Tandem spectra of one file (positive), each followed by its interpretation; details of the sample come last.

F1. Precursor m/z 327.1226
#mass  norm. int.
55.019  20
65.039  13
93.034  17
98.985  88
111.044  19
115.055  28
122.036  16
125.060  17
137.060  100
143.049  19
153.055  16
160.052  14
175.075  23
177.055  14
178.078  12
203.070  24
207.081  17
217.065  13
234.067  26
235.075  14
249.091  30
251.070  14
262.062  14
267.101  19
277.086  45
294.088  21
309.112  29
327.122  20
Composition C19H19O5+; not identified further. Collision energy 27.5.
Peak formulas, by exact mass: 327.122 C19H19O5+ precursor; 309.112 C19H17O4+ (H2O lost); 294.088 C18H14O4+•; 277.086 C18H13O3+ (CH6O2 lost); 267.101 C17H15O3+ (C2H4O2 lost); 262.062 C17H10O3+•; 251.070 C16H11O3+ (C3H8O2 lost); 249.091 C17H13O2+ (C2H6O3 lost); 235.075 C16H11O2+ (C3H8O3 lost); 234.067 C16H10O2+•; 217.065 C16H9O+; 207.081 C15H11O+; 203.070 C12H11O3+; 178.078 C14H10+•; 177.055 C10H9O3+; 175.075 C11H11O2+; 160.052 C10H8O2+•; 153.055 C8H9O3+; 143.049 C10H7O+; 137.060 C8H9O2+; 125.060 C7H9O2+; 122.036 C7H6O2+•; 115.055 C9H7+; 111.044 C6H7O2+; 93.034 C6H5O+; 65.039 C5H5+; 55.019 C3H3O+

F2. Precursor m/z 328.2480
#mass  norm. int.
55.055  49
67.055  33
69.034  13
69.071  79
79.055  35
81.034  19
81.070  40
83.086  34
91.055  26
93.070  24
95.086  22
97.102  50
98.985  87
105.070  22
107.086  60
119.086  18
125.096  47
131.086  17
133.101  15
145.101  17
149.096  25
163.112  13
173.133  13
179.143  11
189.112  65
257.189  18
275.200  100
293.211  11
Composition C18H34NO4+; not identified further. Collision energy 27.5.
Peak formulas, by exact mass: 293.211 C18H29O3+ (H2O + NH3 lost); 275.200 C18H27O2+ (2 H2O + NH3 lost); 189.112 C9H17O4+; 179.143 C12H19O+; 173.133 C13H17+; 163.112 C11H15O+; 149.096 C10H13O+; 145.101 C11H13+; 133.101 C10H13+; 131.086 C10H11+; 125.096 C8H13O+; 119.086 C9H11+; 107.086 C8H11+; 105.070 C8H9+; 97.102 C7H13+; 95.086 C7H11+; 93.070 C7H9+; 91.055 C7H7+; 83.086 C6H11+; 81.070 C6H9+; 81.034 C5H5O+; 79.055 C6H7+; 69.071 C5H9+; 69.034 C4H5O+; 67.055 C5H7+; 55.055 C4H7+

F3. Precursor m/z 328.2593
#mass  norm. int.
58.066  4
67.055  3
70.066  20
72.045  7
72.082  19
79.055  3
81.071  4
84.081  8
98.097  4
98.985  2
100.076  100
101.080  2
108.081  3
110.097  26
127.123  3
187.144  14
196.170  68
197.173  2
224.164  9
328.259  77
C17H34N3O3+ fits the precursor and fragments; [M+H]+ of C17H33N3O3. Structure not assigned. Collision energy 27.5.
Peak formulas, by exact mass: 328.259 C17H34N3O3+ precursor; 224.164 C13H22NO2+; 196.170 C12H22NO+; 187.144 C9H19N2O2+; 110.097 C7H12N+; 100.076 C5H10NO+; 98.097 C6H12N+; 84.081 C5H10N+; 81.071 C6H9+; 72.082 C4H10N+; 72.045 C3H6NO+; 70.066 C4H8N+

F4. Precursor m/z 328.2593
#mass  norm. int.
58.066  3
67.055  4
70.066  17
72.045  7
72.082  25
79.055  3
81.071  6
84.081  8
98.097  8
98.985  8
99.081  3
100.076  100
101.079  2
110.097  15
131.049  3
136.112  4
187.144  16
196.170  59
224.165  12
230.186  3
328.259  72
Best formula C17H33N3O3 as [M+H]+; not identified further. Collision energy 27.5.
Peak formulas, by exact mass: 328.259 C17H34N3O3+ precursor; 224.165 C13H22NO2+; 196.170 C12H22NO+; 187.144 C9H19N2O2+; 110.097 C7H12N+; 100.076 C5H10NO+; 98.097 C6H12N+; 84.081 C5H10N+; 81.071 C6H9+; 72.082 C4H10N+; 72.045 C3H6NO+; 70.066 C4H8N+

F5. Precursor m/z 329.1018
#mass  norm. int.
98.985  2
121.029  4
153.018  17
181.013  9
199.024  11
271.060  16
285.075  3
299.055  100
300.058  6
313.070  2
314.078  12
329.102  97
Level 3: related to the [M+H]+ ion of 6-Demethoxytangeretin, COc1ccc(-c2cc(=O)c3c(OC)cc(OC)c(OC)c3o2)cc1, with -CH2 (-14.0157 Da). That gives C18H16O6 ([M+H]+). Most simply one CH2 fewer (demethylated form or lower homolog), position undetermined. Treat the relationship as a lead only. Collision energy 27.5.
Peak formulas, by exact mass: 329.102 C18H17O6+ precursor; 314.078 C17H14O6+•; 313.070 C17H13O6+ (CH4 lost); 299.055 C16H11O6+ (C2H6 lost); 285.075 C16H13O5+ (C2H4O lost); 271.060 C15H11O5+ (C3H6O lost); 199.024 C8H7O6+; 181.013 C8H5O5+; 153.018 C7H5O4+; 121.029 C7H5O2+

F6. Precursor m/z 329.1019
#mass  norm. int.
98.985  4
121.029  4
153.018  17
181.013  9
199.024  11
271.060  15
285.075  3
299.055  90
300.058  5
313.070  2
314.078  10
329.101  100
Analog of 6-Demethoxytangeretin (COc1ccc(-c2cc(=O)c3c(OC)cc(OC)c(OC)c3o2)cc1); mass difference -14.0157, -CH2. Ion C18H17O6+, neutral C18H16O6. Probably one CH2 fewer (demethylated form or lower homolog); the site is not known. The link is tentative. Collision energy 27.5.
Peak formulas, by exact mass: 329.101 C18H17O6+ precursor; 314.078 C17H14O6+•; 299.055 C16H11O6+ (C2H6 lost); 285.075 C16H13O5+ (C2H4O lost); 271.060 C15H11O5+ (C3H6O lost); 199.024 C8H7O6+; 181.013 C8H5O5+; 153.018 C7H5O4+; 121.029 C7H5O2+

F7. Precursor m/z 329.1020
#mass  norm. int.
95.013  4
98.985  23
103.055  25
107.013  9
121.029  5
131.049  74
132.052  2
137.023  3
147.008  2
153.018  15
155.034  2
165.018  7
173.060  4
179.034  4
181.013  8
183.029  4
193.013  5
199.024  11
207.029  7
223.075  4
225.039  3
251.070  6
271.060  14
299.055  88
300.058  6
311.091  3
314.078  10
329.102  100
Likely formula C18H16O6 ([M+H]+, ion C18H17O6+). Collision energy 27.5.
Peak formulas, by exact mass: 329.102 C18H17O6+ precursor; 314.078 C17H14O6+•; 299.055 C16H11O6+ (C2H6 lost); 271.060 C15H11O5+ (C3H6O lost); 251.070 C16H11O3+ (C2H6O3 lost); 223.075 C15H11O2+; 207.029 C10H7O5+; 199.024 C8H7O6+; 193.013 C9H5O5+; 183.029 C8H7O5+; 181.013 C8H5O5+; 179.034 C9H7O4+; 173.060 C11H9O2+; 165.018 C8H5O4+; 153.018 C7H5O4+; 131.049 C9H7O+; 121.029 C7H5O2+; 103.055 C8H7+; 95.013 C5H3O2+

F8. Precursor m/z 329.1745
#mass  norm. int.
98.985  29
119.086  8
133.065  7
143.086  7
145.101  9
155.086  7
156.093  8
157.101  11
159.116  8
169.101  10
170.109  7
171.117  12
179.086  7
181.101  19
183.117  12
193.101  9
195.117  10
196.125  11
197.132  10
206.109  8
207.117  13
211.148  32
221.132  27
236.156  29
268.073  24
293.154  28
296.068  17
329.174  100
Composition C20H25O4+; not identified further. Collision energy 27.5.
Peak formulas, by exact mass: 329.174 C20H25O4+ precursor; 293.154 C20H21O2+ (2 H2O lost); 236.156 C18H20+•; 221.132 C17H17+; 211.148 C16H19+; 207.117 C16H15+; 206.109 C16H14+•; 197.132 C15H17+; 196.125 C15H16+•; 195.117 C15H15+; 193.101 C15H13+; 183.117 C14H15+; 181.101 C14H13+; 179.086 C14H11+; 171.117 C13H15+; 170.109 C13H14+•; 169.101 C13H13+; 159.116 C12H15+; 157.101 C12H13+; 156.093 C12H12+•; 155.086 C12H11+; 145.101 C11H13+; 143.086 C11H11+; 133.065 C9H9O+; 119.086 C9H11+

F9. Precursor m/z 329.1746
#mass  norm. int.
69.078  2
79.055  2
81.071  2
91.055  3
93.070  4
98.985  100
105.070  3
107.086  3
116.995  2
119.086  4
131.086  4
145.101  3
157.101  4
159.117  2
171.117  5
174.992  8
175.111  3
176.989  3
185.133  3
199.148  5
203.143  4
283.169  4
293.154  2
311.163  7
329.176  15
Unassigned. Collision energy 27.5.

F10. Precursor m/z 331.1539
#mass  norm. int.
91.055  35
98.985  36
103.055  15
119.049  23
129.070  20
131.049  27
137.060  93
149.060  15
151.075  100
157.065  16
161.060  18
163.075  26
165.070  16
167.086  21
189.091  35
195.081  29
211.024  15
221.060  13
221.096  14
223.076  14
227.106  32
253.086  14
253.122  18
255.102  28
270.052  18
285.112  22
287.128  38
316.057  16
Composition C19H23O5+; not identified further. Collision energy 27.5.
Peak formulas, by exact mass: 287.128 C17H19O4+ (C2H4O lost); 285.112 C17H17O4+ (C2H6O lost); 255.102 C16H15O3+ (C3H8O2 lost); 253.122 C17H17O2+ (C2H6O3 lost); 253.086 C16H13O3+ (C3H10O2 lost); 227.106 C15H15O2+; 221.096 C16H13O+; 195.081 C14H11O+; 189.091 C12H13O2+; 167.086 C13H11+; 165.070 C13H9+; 163.075 C10H11O2+; 161.060 C10H9O2+; 157.065 C11H9O+; 151.075 C9H11O2+; 149.060 C9H9O2+; 137.060 C8H9O2+; 131.049 C9H7O+; 129.070 C10H9+; 119.049 C8H7O+; 103.055 C8H7+; 91.055 C7H7+

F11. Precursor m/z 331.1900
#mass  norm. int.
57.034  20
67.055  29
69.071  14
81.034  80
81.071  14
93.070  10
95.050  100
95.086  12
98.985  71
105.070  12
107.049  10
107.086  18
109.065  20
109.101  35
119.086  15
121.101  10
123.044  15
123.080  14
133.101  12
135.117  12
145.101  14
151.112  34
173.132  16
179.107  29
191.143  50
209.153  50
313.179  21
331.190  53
Composition C20H27O4+; not identified further. Collision energy 27.5.
Peak formulas, by exact mass: 331.190 C20H27O4+ precursor; 313.179 C20H25O3+ (H2O lost); 209.153 C13H21O2+; 191.143 C13H19O+; 179.107 C11H15O2+; 173.132 C13H17+; 151.112 C10H15O+; 145.101 C11H13+; 135.117 C10H15+; 133.101 C10H13+; 123.080 C8H11O+; 123.044 C7H7O2+; 121.101 C9H13+; 119.086 C9H11+; 109.101 C8H13+; 109.065 C7H9O+; 107.086 C8H11+; 107.049 C7H7O+; 105.070 C8H9+; 95.086 C7H11+; 95.050 C6H7O+; 93.070 C7H9+; 81.071 C6H9+; 81.034 C5H5O+; 69.071 C5H9+; 67.055 C5H7+; 57.034 C3H5O+

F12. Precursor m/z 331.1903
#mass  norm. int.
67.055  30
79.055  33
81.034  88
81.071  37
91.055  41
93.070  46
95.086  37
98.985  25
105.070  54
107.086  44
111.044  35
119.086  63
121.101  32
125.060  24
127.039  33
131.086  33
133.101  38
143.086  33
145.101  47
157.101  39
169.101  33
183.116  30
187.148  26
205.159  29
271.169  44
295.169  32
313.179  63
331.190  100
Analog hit: Gitoxigenin | CC12CCC(O)CC1CCC1C2CCC2(C)C(C3=CC(=O)OC3)C(O)CC12O | [M+H-H2O]+ | delta -42.0470 | -C3H6. Ion formula C20H27O4+. The link is tentative. Collision energy 27.5.
Peak formulas, by exact mass: 331.190 C20H27O4+ precursor; 313.179 C20H25O3+ (H2O lost); 295.169 C20H23O2+ (2 H2O lost); 183.116 C14H15+; 169.101 C13H13+; 157.101 C12H13+; 145.101 C11H13+; 143.086 C11H11+; 133.101 C10H13+; 131.086 C10H11+; 121.101 C9H13+; 119.086 C9H11+; 107.086 C8H11+; 105.070 C8H9+; 95.086 C7H11+; 93.070 C7H9+; 91.055 C7H7+; 81.071 C6H9+; 81.034 C5H5O+; 79.055 C6H7+; 67.055 C5H7+

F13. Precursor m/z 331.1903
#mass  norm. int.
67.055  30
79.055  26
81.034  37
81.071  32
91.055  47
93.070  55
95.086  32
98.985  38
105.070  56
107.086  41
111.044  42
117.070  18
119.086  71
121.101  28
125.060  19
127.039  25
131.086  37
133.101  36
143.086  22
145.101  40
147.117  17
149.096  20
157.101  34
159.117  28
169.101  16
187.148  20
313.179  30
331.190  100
Composition C20H27O4+; not identified further. Collision energy 27.5.
Peak formulas, by exact mass: 331.190 C20H27O4+ precursor; 313.179 C20H25O3+ (H2O lost); 187.148 C14H19+; 169.101 C13H13+; 159.117 C12H15+; 157.101 C12H13+; 149.096 C10H13O+; 147.117 C11H15+; 145.101 C11H13+; 143.086 C11H11+; 133.101 C10H13+; 131.086 C10H11+; 127.039 C6H7O3+; 125.060 C7H9O2+; 121.101 C9H13+; 119.086 C9H11+; 117.070 C9H9+; 111.044 C6H7O2+; 107.086 C8H11+; 105.070 C8H9+; 95.086 C7H11+; 93.070 C7H9+; 91.055 C7H7+; 81.071 C6H9+; 81.034 C5H5O+; 79.055 C6H7+; 67.055 C5H7+

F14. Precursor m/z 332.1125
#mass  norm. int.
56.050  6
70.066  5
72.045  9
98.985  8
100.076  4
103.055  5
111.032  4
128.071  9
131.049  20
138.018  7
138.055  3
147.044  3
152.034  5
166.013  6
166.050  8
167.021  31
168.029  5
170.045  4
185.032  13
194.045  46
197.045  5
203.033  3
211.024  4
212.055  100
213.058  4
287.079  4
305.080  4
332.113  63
Likely formula C17H17NO6 ([M+H]+, ion C17H18NO6+). Collision energy 27.5.
Peak formulas, by exact mass: 332.113 C17H18NO6+ precursor; 212.055 C9H10NO5+; 211.024 C9H7O6+; 197.045 C9H9O5+; 194.045 C9H8NO4+; 185.032 C7H7NO5+•; 170.045 C7H8NO4+; 168.029 C7H6NO4+; 167.021 C7H5NO4+•; 166.050 C8H8NO3+; 166.013 C7H4NO4+; 152.034 C7H6NO3+; 138.018 C6H4NO3+; 131.049 C9H7O+; 128.071 C6H10NO2+; 103.055 C8H7+; 72.045 C3H6NO+; 70.066 C4H8N+; 56.050 C3H6N+

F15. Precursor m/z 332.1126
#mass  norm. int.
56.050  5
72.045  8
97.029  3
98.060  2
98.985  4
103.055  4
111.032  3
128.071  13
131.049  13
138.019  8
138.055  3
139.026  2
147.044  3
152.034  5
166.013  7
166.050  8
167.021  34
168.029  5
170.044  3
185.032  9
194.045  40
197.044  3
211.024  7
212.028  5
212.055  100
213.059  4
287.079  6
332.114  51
Likely formula C17H17NO6 ([M+H]+, ion C17H18NO6+). Collision energy 27.5.
Peak formulas, by exact mass: 332.114 C17H18NO6+ precursor; 212.055 C9H10NO5+; 211.024 C9H7O6+; 194.045 C9H8NO4+; 168.029 C7H6NO4+; 167.021 C7H5NO4+•; 166.050 C8H8NO3+; 166.013 C7H4NO4+; 152.034 C7H6NO3+; 138.019 C6H4NO3+; 131.049 C9H7O+; 128.071 C6H10NO2+; 72.045 C3H6NO+; 56.050 C3H6N+

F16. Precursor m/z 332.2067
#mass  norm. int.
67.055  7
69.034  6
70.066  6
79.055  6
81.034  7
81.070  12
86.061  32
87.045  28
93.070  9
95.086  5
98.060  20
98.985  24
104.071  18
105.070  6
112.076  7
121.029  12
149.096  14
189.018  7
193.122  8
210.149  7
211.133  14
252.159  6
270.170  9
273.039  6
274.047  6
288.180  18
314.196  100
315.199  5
Likely formula C16H29NO6 ([M+H]+, ion C16H30NO6+). Collision energy 27.5.
Peak formulas, by exact mass: 314.196 C16H28NO5+ (H2O lost); 288.180 C14H26NO5+ (C2H4O lost); 270.170 C14H24NO4+ (C2H6O2 lost); 252.159 C14H22NO3+ (C2H8O3 lost); 211.133 C12H19O3+; 210.149 C12H20NO2+; 149.096 C10H13O+; 121.029 C7H5O2+; 112.076 C6H10NO+; 105.070 C8H9+; 104.071 C4H10NO2+; 98.060 C5H8NO+; 95.086 C7H11+; 93.070 C7H9+; 87.045 C4H7O2+; 86.061 C4H8NO+; 81.070 C6H9+; 81.034 C5H5O+; 79.055 C6H7+; 70.066 C4H8N+; 69.034 C4H5O+; 67.055 C5H7+

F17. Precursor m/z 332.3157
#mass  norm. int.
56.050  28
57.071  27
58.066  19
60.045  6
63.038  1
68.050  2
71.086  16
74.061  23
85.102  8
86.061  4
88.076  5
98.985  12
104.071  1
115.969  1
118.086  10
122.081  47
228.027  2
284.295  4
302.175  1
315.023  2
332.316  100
Composition C19H42NO3+; not identified further. Class: Organonitrogen compounds. Collision energy 27.5.
Candidates for C19H42NO3 [M]+, with the chance of each: CCCCCCCCCCCCCCC[N+](O)(CCO)CCO (in silico): 0.15; something else: 0.85
Peak formulas, by exact mass: 332.316 C19H42NO3+ precursor; 284.295 C18H38NO+ (CH4O2 lost); 122.081 C4H12NO3+; 118.086 C5H12NO2+; 88.076 C4H10NO+; 86.061 C4H8NO+; 85.102 C6H13+; 74.061 C3H8NO+; 71.086 C5H11+; 60.045 C2H6NO+; 58.066 C3H8N+; 57.071 C4H9+; 56.050 C3H6N+

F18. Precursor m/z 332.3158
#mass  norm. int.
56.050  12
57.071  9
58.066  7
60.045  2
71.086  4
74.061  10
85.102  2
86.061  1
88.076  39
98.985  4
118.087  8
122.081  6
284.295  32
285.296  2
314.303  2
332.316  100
Composition C19H42NO3+; not identified further. Class: Organonitrogen compounds. Collision energy 27.5.
Candidates for C19H42NO3 [M]+, with the chance of each: CCCCCCCCCCCCCCC[N+](O)(CCO)CCO (in silico): 0.14; something else: 0.86
Peak formulas, by exact mass: 332.316 C19H42NO3+ precursor; 284.295 C18H38NO+ (CH4O2 lost); 122.081 C4H12NO3+; 118.087 C5H12NO2+; 88.076 C4H10NO+; 85.102 C6H13+; 74.061 C3H8NO+; 71.086 C5H11+; 60.045 C2H6NO+; 58.066 C3H8N+; 57.071 C4H9+; 56.050 C3H6N+

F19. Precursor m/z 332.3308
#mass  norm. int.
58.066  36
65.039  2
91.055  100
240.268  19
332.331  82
Benzyl-dimethyl-tetradecylammonium, CCCCCCCCCCCCCC[N+](C)(C)Cc1ccccc1 or a close isomer (C23H42N, [M]+). Collision energy 27.5.
Candidates for C23H42N [M]+, with the chance of each: Benzyl-dimethyl-tetradecylammonium, CCCCCCCCCCCCCC[N+](C)(C)Cc1ccccc1: 0.97; something else: 0.03
Peak formulas, by exact mass: 332.331 C23H42N+ precursor; 240.268 C16H34N+ (C7H8 lost); 91.055 C7H7+; 58.066 C3H8N+

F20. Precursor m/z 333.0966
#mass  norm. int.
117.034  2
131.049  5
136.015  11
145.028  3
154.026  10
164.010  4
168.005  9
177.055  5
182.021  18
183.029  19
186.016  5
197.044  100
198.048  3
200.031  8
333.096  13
Likely formula C17H16O7 ([M+H]+, ion C17H17O7+). Collision energy 27.5.
Peak formulas, by exact mass: 333.096 C17H17O7+ precursor; 197.044 C9H9O5+; 183.029 C8H7O5+; 182.021 C8H6O5+•; 177.055 C10H9O3+; 136.015 C7H4O3+•; 131.049 C9H7O+

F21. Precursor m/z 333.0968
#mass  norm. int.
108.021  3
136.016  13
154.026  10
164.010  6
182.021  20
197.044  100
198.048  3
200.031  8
Likely formula C17H16O7 ([M+H]+, ion C17H17O7+). Class: Flavonoids. Collision energy 27.5.
Peak formulas, by exact mass: 197.044 C9H9O5+; 182.021 C8H6O5+•; 136.016 C7H4O3+•

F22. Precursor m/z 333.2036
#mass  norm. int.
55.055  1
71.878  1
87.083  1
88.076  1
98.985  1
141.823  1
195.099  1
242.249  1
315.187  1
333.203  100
No annotation. Collision energy 27.5.

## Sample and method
Study organism: Scutellaria barbata
Instrument: Q Exactive
Data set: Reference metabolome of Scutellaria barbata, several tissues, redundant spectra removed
